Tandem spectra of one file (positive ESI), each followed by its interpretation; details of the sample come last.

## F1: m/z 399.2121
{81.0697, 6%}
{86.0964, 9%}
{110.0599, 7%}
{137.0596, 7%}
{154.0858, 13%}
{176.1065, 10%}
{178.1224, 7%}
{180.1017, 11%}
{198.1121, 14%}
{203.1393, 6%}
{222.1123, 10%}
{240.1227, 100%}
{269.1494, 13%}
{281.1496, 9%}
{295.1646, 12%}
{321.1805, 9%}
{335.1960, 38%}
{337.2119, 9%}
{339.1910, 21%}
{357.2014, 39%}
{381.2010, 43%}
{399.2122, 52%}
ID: Ion C19H31N2O7+, likely [M+H]+ of C19H30N2O7; structure open. Estimated probability 0.89. RT = 219 s.
Annotated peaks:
- 81.0697 C6H9+
- 86.0964 C5H12N+
- 110.0599 C6H8NO+
- 137.0596 C8H9O2+
- 154.0858 C8H12NO2+
- 176.1065 C11H14NO+
- 178.1224 C11H16NO+
- 180.1017 C10H14NO2+
- 198.1121 C10H16NO3+
- 203.1393 C9H19N2O3+
- 222.1123 C12H16NO3+
- 240.1227 C12H18NO4+
- 269.1494 C13H21N2O4+
- 281.1496 C14H21N2O4+
- 295.1646 C15H23N2O4+
- 321.1805 C17H25N2O4+ loss of C2H6O3
- 335.1960 C18H27N2O4+ loss of CH2O2 + H2O
- 337.2119 C18H29N2O4+ loss of CH2O3
- 339.1910 C17H27N2O5+ loss of C2H4O2
- 357.2014 C17H29N2O6+ loss of C2H2O
- 381.2010 C19H29N2O6+ loss of H2O
- 399.2122 C19H31N2O7+ (precursor)

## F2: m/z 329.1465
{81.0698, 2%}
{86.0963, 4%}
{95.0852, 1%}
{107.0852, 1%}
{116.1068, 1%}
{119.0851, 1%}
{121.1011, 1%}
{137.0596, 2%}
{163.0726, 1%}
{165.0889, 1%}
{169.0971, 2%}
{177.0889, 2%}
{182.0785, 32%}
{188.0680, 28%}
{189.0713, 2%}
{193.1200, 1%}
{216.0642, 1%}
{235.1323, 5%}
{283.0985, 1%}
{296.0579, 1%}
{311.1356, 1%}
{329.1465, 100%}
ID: Ion C16H22N2NaO4+, likely [M+Na]+ of C16H22N2O4; structure open. Likely class: Carboxylic acids and derivatives. Estimated probability 0.96. RT = 229 s.
Annotated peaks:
- 81.0698 C6H9+
- 86.0963 C5H12N+
- 116.1068 C6H14NO+
- 119.0851 C9H11+
- 121.1011 C9H13+
- 137.0596 C8H9O2+
- 163.0726 C8H12NaO2+
- 169.0971 C8H13N2O2+
- 177.0889 C9H14NaO2+
- 182.0785 C7H13NNaO3+
- 188.0680 C9H11NNaO2+
- 216.0642 C12H10NO3+
- 235.1323 C14H19O3+ loss of C2H3N2NaO
- 329.1465 C16H22N2NaO4+ (precursor)

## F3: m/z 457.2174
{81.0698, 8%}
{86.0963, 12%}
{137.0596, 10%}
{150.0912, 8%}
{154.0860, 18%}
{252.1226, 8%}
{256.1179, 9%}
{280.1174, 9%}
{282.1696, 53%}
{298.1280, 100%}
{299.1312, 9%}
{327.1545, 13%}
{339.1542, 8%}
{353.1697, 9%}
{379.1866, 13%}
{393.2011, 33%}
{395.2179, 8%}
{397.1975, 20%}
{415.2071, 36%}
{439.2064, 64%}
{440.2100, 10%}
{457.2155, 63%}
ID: Ion C21H33N2O9+, likely [M+H]+ of C21H32N2O9; structure open. Likely class: Carboxylic acids and derivatives. Estimated probability 0.95. RT = 220 s.
Annotated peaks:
- 81.0698 C6H9+
- 86.0963 C5H12N+
- 137.0596 C8H9O2+
- 150.0912 C9H12NO+
- 154.0860 C8H12NO2+
- 252.1226 C13H18NO4+
- 256.1179 C12H18NO5+
- 280.1174 C14H18NO5+
- 282.1696 C15H24NO4+
- 298.1280 C14H20NO6+
- 327.1545 C15H23N2O6+
- 339.1542 C16H23N2O6+
- 353.1697 C17H25N2O6+
- 379.1866 C19H27N2O6+ loss of C2H6O3
- 393.2011 C20H29N2O6+ loss of CH2O2 + H2O
- 395.2179 C20H31N2O6+ loss of CH2O3
- 397.1975 C19H29N2O7+ loss of C2H4O2
- 415.2071 C19H31N2O8+ loss of C2H2O
- 439.2064 C21H31N2O8+ loss of H2O
- 457.2155 C21H33N2O9+ (precursor)

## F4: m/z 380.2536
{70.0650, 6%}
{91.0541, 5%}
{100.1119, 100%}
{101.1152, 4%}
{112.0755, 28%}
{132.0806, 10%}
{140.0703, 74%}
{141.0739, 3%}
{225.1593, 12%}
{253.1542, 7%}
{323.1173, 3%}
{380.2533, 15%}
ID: Ion formula C20H34N3O4+; adduct and structure open. Estimated probability 0.98. RT = 240 s.
Annotated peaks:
- 70.0650 C4H8N+
- 91.0541 C7H7+
- 100.1119 C6H14N+
- 112.0755 C6H10NO+
- 132.0806 C9H10N+
- 140.0703 C7H10NO2+
- 225.1593 C12H21N2O2+
- 253.1542 C13H21N2O3+
- 380.2533 C20H34N3O4+ (precursor)

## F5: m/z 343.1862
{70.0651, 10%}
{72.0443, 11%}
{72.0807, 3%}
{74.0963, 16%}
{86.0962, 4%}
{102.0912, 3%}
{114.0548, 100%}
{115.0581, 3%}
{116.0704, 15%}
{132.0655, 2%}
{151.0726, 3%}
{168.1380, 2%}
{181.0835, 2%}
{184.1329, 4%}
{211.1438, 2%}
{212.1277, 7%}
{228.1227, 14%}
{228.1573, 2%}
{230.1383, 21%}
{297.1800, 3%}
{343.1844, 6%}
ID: Ion formula C16H27N2O6+; adduct and structure open. Estimated probability 1.00. RT = 216 s.
Annotated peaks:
- 70.0651 C4H8N+
- 72.0443 C3H6NO+
- 74.0963 C4H12N+
- 86.0962 C5H12N+
- 114.0548 C5H8NO2+
- 116.0704 C5H10NO2+
- 212.1277 C11H18NO3+
- 228.1227 C11H18NO4+
- 230.1383 C11H20NO4+
- 343.1844 C16H27N2O6+ (precursor)

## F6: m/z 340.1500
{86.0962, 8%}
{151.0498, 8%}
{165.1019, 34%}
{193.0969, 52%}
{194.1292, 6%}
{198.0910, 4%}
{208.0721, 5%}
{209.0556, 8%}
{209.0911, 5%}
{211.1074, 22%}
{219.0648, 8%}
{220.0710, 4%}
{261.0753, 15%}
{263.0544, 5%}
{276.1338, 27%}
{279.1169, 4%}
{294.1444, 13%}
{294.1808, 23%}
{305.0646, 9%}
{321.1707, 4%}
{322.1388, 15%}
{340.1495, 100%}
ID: Best ion formula, uncertain: C15H22N3O6+. Estimated probability 0.87. RT = 217 s.
Annotated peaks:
- 86.0962 C5H12N+
- 151.0498 C7H7N2O2+
- 165.1019 C9H13N2O+
- 193.0969 C10H13N2O2+
- 194.1292 C10H16N3O+
- 198.0910 C13H12NO+
- 208.0721 C9H10N3O3+
- 209.0556 C9H9N2O4+
- 209.0911 C10H13N2O3+
- 211.1074 C10H15N2O3+
- 219.0648 C12H11O4+
- 220.0710 C10H10N3O3+
- 261.0753 C14H13O5+ loss of CH9N3O
- 276.1338 C14H18N3O3+ loss of CH2O2 + H2O
- 294.1444 C14H20N3O4+ loss of CH2O2
- 322.1388 C15H20N3O5+ loss of H2O
- 340.1495 C15H22N3O6+ (precursor)

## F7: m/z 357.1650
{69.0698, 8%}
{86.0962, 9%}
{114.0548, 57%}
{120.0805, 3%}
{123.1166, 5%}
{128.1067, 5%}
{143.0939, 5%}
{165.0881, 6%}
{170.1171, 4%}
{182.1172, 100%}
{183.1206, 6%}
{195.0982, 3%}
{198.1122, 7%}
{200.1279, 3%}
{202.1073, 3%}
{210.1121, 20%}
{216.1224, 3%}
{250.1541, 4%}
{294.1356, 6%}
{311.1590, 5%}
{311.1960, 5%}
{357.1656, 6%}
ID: Ion C16H25N2O7+, likely [M+H]+ of C16H24N2O7; structure open. Likely class: Carboxylic acids and derivatives. Estimated probability 0.90. RT = 215 s.
Annotated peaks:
- 69.0698 C5H9+
- 86.0962 C5H12N+
- 114.0548 C5H8NO2+
- 123.1166 C9H15+
- 128.1067 C7H14NO+
- 182.1172 C10H16NO2+
- 198.1122 C10H16NO3+
- 210.1121 C11H16NO3+
- 311.1590 C15H23N2O5+ loss of CH2O2
- 357.1656 C16H25N2O7+ (precursor)

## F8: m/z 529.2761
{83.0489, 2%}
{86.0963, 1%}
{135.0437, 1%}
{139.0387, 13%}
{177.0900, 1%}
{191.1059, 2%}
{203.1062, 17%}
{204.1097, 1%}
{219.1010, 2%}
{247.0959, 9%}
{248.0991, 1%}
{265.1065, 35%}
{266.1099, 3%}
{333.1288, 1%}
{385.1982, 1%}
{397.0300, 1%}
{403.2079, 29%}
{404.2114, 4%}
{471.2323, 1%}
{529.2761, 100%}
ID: Ion C28H42NaO8+, likely [M+Na]+ of C28H42O8; structure open. Estimated probability 0.93. RT = 257 s.
Annotated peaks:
- 83.0489 C5H7O+
- 139.0387 C7H7O3+
- 191.1059 C12H15O2+
- 203.1062 C13H15O2+
- 219.1010 C13H15O3+
- 247.0959 C14H15O4+
- 265.1065 C14H17O5+
- 403.2079 C21H32NaO6+
- 529.2761 C28H42NaO8+ (precursor)

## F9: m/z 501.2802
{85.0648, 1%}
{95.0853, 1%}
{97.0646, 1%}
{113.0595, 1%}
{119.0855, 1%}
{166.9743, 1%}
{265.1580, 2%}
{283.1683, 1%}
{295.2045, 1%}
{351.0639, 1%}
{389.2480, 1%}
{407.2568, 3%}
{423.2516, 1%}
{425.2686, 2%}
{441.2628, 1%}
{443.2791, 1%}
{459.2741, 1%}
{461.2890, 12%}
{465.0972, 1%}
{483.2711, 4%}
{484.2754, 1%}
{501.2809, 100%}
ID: Ion C27H42NaO7+, likely [M+Na]+ of C27H42O7; structure open. Estimated probability 0.93. RT = 257 s.
Annotated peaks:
- 85.0648 C5H9O+
- 95.0853 C7H11+
- 97.0646 C6H9O+
- 113.0595 C6H9O2+
- 119.0855 C9H11+
- 265.1580 C19H21O+
- 283.1683 C19H23O2+
- 295.2045 C21H27O+
- 407.2568 C27H35O3+ loss of H7NaO4
- 423.2516 C27H35O4+ loss of H7NaO3
- 425.2686 C27H37O4+ loss of H5NaO3
- 441.2628 C27H37O5+ loss of H5NaO2
- 443.2791 C27H39O5+ loss of H3NaO2
- 459.2741 C27H39O6+ loss of H3NaO
- 461.2890 C27H41O6+ loss of HNaO
- 483.2711 C27H40NaO6+ loss of H2O
- 501.2809 C27H42NaO7+ (precursor)

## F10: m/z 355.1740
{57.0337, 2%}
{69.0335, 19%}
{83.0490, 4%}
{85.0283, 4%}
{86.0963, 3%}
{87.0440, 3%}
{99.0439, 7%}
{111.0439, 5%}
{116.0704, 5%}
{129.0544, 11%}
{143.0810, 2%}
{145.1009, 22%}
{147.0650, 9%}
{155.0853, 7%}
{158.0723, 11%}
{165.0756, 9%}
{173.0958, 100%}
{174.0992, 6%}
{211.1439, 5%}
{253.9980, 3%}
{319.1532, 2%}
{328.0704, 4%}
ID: Ion C18H27O7+, likely [M+H]+ of C18H26O7; structure open. Estimated probability 0.93. RT = 244 s.
Annotated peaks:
- 69.0335 C4H5O+
- 83.0490 C5H7O+
- 99.0439 C5H7O2+
- 111.0439 C6H7O2+
- 129.0544 C6H9O3+
- 145.1009 C11H13+
- 147.0650 C6H11O4+
- 155.0853 C12H11+
- 158.0723 C11H10O+•
- 165.0756 C6H13O5+
- 173.0958 C12H13O+

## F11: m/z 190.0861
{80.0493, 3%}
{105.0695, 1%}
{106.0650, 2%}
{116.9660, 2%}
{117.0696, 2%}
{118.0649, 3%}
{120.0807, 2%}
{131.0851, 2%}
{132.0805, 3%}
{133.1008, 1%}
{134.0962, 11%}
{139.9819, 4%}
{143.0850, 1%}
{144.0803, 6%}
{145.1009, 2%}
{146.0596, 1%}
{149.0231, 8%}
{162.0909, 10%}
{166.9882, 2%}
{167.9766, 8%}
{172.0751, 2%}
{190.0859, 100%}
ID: Ion formula C11H12NO2+; adduct and structure open. Estimated probability 0.99. RT = 242 s.
Annotated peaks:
- 80.0493 C5H6N+
- 105.0695 C8H9+ loss of C3H3NO2
- 106.0650 C7H8N+ loss of C4H4O2
- 117.0696 C9H9+ loss of C2H3NO2
- 118.0649 C8H8N+ loss of C3H4O2
- 120.0807 C8H10N+ loss of C3H2O2
- 131.0851 C10H11+ loss of CHNO2
- 132.0805 C9H10N+ loss of C2H2O2
- 134.0962 C9H12N+ loss of C2O2
- 144.0803 C10H10N+ loss of CH2O2
- 146.0596 C9H8NO+ loss of C2H4O
- 162.0909 C10H12NO+ loss of CO
- 172.0751 C11H10NO+ loss of H2O
- 190.0859 C11H12NO2+ (precursor)

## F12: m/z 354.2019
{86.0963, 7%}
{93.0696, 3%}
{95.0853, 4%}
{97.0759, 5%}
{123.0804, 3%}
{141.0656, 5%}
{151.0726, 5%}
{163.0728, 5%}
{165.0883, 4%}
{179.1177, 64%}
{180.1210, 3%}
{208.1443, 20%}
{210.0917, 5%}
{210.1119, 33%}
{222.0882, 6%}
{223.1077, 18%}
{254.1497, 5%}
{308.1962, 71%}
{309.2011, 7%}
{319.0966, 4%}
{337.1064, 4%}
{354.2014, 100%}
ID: Best formula C17H27N3O5 as [M+H]+; not identified further. RT = 239 s.
Annotated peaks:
- 86.0963 C5H12N+
- 93.0696 C7H9+
- 95.0853 C7H11+
- 97.0759 C5H9N2+
- 123.0804 C8H11O+
- 141.0656 C6H9N2O2+
- 179.1177 C10H15N2O+
- 208.1443 C11H18N3O+
- 210.0917 C14H12NO+
- 210.1119 C11H16NO3+
- 223.1077 C11H15N2O3+
- 254.1497 C12H20N3O3+
- 308.1962 C16H26N3O3+ loss of CH2O2
- 354.2014 C17H28N3O5+ (precursor)

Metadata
Organism or sample type: Alternaria
Instrument: Q Exactive
Preparation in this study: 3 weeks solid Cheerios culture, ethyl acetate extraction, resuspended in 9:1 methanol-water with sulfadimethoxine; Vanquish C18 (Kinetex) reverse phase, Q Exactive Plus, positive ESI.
Time: 3 weeks
Material: fungal culture extract
Method: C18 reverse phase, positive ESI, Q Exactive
Extract: ethyl acetate
Study: Chemical and Genetic Fungal Diversity
Accession: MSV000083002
